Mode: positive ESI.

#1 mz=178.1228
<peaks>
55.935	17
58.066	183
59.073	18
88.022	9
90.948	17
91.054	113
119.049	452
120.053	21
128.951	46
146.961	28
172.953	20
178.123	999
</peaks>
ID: The ion is C11H16NO+. tR 364 s.
Candidates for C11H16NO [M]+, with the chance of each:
  (3-formylphenyl)methyl-trimethylazanium, C[N+](C)(C)Cc1cccc(C=O)c1 34%
  (2-formylphenyl)methyl-trimethylazanium, C[N+](C)(C)Cc1ccccc1C=O 27%
  trimethyl(phenacyl)azanium, C[N+](C)(C)CC(=O)c1ccccc1 16%
  (4-formylphenyl)methyl-trimethylazanium, C[N+](C)(C)Cc1ccc(C=O)cc1 4%
  none of these 19%

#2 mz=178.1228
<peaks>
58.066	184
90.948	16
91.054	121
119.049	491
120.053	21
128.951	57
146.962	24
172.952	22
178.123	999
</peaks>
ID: The ion is C11H16NO+. tR 385 s.
Candidates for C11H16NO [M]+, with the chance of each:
  (3-formylphenyl)methyl-trimethylazanium, C[N+](C)(C)Cc1cccc(C=O)c1 18%
  (2-formylphenyl)methyl-trimethylazanium, C[N+](C)(C)Cc1ccccc1C=O 18%
  trimethyl(phenacyl)azanium, C[N+](C)(C)CC(=O)c1ccccc1 16%
  (4-formylphenyl)methyl-trimethylazanium, C[N+](C)(C)Cc1ccc(C=O)cc1 4%
  none of these 44%

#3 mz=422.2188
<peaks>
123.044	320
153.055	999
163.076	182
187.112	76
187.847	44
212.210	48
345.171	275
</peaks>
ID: Putatively [1-(3,4-dihydroxy-5-methoxyphenyl)-7-(3,4-dihydroxyphenyl)heptan-3-yl] acetate (C22H28O7, [M+NH4]+): O(C(C)=O)C(CCCCc1ccc(O)c(O)c1)CCc1cc(O)c(O)c(OC)c1. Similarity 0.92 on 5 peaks. tR 411 s.

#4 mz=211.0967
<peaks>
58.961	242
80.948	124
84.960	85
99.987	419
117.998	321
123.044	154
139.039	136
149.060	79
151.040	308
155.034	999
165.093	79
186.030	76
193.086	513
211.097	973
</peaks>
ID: The ion is C11H15O4+. tR 378 s.
Candidates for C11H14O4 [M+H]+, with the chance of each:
  phlorisovalerophenone, CC(C)CC(=O)c1c(O)cc(O)cc1O 31%
  1-(2,4,6-trihydroxyphenyl)pentan-1-one, CCCCC(=O)c1c(O)cc(O)cc1O 4%
  2-methylbutanoyl phloroglucinol, CCC(C)C(=O)c1c(O)cc(O)cc1O 4%
  CC1(C)CC(=O)C2=C(O1)C(O)C1OC1C2 3%
  none of these 58%

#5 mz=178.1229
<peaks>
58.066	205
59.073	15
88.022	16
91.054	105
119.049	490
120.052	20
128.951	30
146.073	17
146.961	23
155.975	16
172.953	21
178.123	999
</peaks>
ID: The ion is C11H16NO+. tR 343 s.
Candidates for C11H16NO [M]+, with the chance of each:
  (3-formylphenyl)methyl-trimethylazanium, C[N+](C)(C)Cc1cccc(C=O)c1 34%
  (2-formylphenyl)methyl-trimethylazanium, C[N+](C)(C)Cc1ccccc1C=O 27%
  trimethyl(phenacyl)azanium, C[N+](C)(C)CC(=O)c1ccccc1 16%
  (4-formylphenyl)methyl-trimethylazanium, C[N+](C)(C)Cc1ccc(C=O)cc1 4%
  none of these 19%

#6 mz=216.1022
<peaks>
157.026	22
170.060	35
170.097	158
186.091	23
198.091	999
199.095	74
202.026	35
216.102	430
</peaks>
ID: The ion is C13H14NO2+. Possibly formed in the source. tR 347 s.

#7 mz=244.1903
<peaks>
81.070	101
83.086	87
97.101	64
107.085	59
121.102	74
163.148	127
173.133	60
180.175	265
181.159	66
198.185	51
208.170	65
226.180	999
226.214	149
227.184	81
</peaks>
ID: Likely formula C13H25NO3 ([M+H]+, ion C13H26NO3+). Likely class: Fatty Acyls. tR 338 s.
Candidates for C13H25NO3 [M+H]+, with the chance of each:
  13-amino-13-oxotridecanoic acid, NC(=O)CCCCCCCCCCCC(=O)O (in silico) 21%
  none of these 79%

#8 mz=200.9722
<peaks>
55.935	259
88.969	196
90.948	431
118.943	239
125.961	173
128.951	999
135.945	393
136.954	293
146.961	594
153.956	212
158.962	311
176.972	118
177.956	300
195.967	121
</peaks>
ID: No confident match or formula. tR 438 s.

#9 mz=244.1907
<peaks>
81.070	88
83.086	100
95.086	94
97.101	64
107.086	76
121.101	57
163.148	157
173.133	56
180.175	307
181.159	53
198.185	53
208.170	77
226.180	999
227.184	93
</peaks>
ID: Likely formula C13H25NO3 ([M+H]+, ion C13H26NO3+). tR 348 s.
Candidates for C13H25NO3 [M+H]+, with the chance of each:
  13-amino-13-oxotridecanoic acid, NC(=O)CCCCCCCCCCCC(=O)O (in silico) 21%
  none of these 79%

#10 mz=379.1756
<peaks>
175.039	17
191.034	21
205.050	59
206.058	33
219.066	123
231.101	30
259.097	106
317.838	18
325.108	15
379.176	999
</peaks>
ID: Level 2: [2,3-dihydroxy-1-(7-methoxy-2-oxochromen-6-yl)-3-methylbutyl] 3-methylbutanoate [IIN-based: Match] | C20H26O7 | [M+H]+ | COc1cc2oc(=O)ccc2cc1C(OC(=O)CC(C)C)C(O)C(C)(C)O. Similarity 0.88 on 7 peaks. tR 377 s.

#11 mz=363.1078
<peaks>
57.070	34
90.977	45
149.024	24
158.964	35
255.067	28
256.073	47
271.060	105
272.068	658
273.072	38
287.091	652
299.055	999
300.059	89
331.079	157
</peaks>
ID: Putatively methyl asterrate (C18H18O8, [M+H]+): COC(=O)c1cc(O)cc(OC)c1Oc1cc(C)cc(O)c1C(=O)OC. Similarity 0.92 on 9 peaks. tR 419 s.

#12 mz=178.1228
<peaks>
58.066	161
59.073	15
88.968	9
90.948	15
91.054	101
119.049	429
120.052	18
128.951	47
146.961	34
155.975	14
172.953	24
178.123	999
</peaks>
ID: The ion is C11H16NO+. tR 396 s.
Candidates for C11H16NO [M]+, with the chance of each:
  (3-formylphenyl)methyl-trimethylazanium, C[N+](C)(C)Cc1cccc(C=O)c1 34%
  (2-formylphenyl)methyl-trimethylazanium, C[N+](C)(C)Cc1ccccc1C=O 27%
  trimethyl(phenacyl)azanium, C[N+](C)(C)CC(=O)c1ccccc1 16%
  (4-formylphenyl)methyl-trimethylazanium, C[N+](C)(C)Cc1ccc(C=O)cc1 4%
  none of these 19%

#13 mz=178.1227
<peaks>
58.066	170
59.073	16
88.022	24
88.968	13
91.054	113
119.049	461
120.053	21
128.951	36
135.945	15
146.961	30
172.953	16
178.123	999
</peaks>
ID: The ion is C11H16NO+. tR 427 s.
Candidates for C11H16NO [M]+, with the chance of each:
  (3-formylphenyl)methyl-trimethylazanium, C[N+](C)(C)Cc1cccc(C=O)c1 34%
  (2-formylphenyl)methyl-trimethylazanium, C[N+](C)(C)Cc1ccccc1C=O 27%
  trimethyl(phenacyl)azanium, C[N+](C)(C)CC(=O)c1ccccc1 16%
  (4-formylphenyl)methyl-trimethylazanium, C[N+](C)(C)Cc1ccc(C=O)cc1 4%
  none of these 19%

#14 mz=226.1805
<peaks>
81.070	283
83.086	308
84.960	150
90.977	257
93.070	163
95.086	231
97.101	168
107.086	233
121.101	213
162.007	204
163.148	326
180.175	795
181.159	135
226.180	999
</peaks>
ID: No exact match. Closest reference: FA 13:1;O2 ([M+H-H2O]+ 227.1642), shifted by -0.9840 (+HN -O). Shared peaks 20, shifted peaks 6. That gives C13H24NO2+. The formula is firmer than the structure. May be an in-source fragment of scan 9. tR 350 s.

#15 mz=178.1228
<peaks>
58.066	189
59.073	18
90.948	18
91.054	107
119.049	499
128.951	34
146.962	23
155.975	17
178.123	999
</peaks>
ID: The ion is C11H16NO+. tR 374 s.
Candidates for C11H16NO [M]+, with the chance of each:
  (3-formylphenyl)methyl-trimethylazanium, C[N+](C)(C)Cc1cccc(C=O)c1 34%
  (2-formylphenyl)methyl-trimethylazanium, C[N+](C)(C)Cc1ccccc1C=O 27%
  trimethyl(phenacyl)azanium, C[N+](C)(C)CC(=O)c1ccccc1 16%
  (4-formylphenyl)methyl-trimethylazanium, C[N+](C)(C)Cc1ccc(C=O)cc1 4%
  none of these 19%

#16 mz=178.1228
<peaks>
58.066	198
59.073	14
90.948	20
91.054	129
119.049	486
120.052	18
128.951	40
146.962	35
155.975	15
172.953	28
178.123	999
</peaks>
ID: The ion is C11H16NO+. tR 406 s.
Candidates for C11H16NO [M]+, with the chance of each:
  (3-formylphenyl)methyl-trimethylazanium, C[N+](C)(C)Cc1cccc(C=O)c1 34%
  (2-formylphenyl)methyl-trimethylazanium, C[N+](C)(C)Cc1ccccc1C=O 27%
  trimethyl(phenacyl)azanium, C[N+](C)(C)CC(=O)c1ccccc1 16%
  (4-formylphenyl)methyl-trimethylazanium, C[N+](C)(C)Cc1ccc(C=O)cc1 4%
  none of these 19%

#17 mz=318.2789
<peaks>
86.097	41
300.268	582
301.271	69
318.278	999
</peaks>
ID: The ion is C21H36NO+. tR 440 s.

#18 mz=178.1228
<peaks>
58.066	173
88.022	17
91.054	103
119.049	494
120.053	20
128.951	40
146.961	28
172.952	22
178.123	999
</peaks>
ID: The ion is C11H16NO+. Likely class: Benzene and substituted derivatives. tR 353 s.
Candidates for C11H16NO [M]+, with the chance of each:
  (3-formylphenyl)methyl-trimethylazanium, C[N+](C)(C)Cc1cccc(C=O)c1 18%
  (2-formylphenyl)methyl-trimethylazanium, C[N+](C)(C)Cc1ccccc1C=O 18%
  trimethyl(phenacyl)azanium, C[N+](C)(C)CC(=O)c1ccccc1 16%
  (4-formylphenyl)methyl-trimethylazanium, C[N+](C)(C)Cc1ccc(C=O)cc1 4%
  none of these 44%

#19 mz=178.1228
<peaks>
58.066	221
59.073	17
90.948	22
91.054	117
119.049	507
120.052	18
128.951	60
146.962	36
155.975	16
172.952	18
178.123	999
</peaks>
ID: The ion is C11H16NO+. tR 437 s.
Candidates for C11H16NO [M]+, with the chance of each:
  (3-formylphenyl)methyl-trimethylazanium, C[N+](C)(C)Cc1cccc(C=O)c1 18%
  (2-formylphenyl)methyl-trimethylazanium, C[N+](C)(C)Cc1ccccc1C=O 18%
  trimethyl(phenacyl)azanium, C[N+](C)(C)CC(=O)c1ccccc1 16%
  (4-formylphenyl)methyl-trimethylazanium, C[N+](C)(C)Cc1ccc(C=O)cc1 4%
  none of these 44%

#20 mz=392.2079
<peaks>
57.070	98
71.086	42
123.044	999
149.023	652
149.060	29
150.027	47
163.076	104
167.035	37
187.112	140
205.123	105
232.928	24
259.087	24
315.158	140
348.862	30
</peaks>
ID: Level 3: C21H26O6 | [M+NH4]+ | 1,7-bis(3,4-dihydroxyphenyl)heptan-3-yl acetate or isomer | c1(O)cc(CCCCC(CCc2ccc(O)c(O)c2)OC(C)=O)ccc1O. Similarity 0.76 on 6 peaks. tR 420 s.

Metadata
Acquired on: Q-Exactive plus
Study design: Standard mixtures (NIH and NIST sets) were measured at several concentrations with different Q-Exactive LC-MS settings to develop the MassFuser tool. Blanks and a QC mix are included.
Sample: run type: standard; method: MS1 resolution 17K, TOP4; material: NIH standard mixture; dose: concentration level 3
Dataset: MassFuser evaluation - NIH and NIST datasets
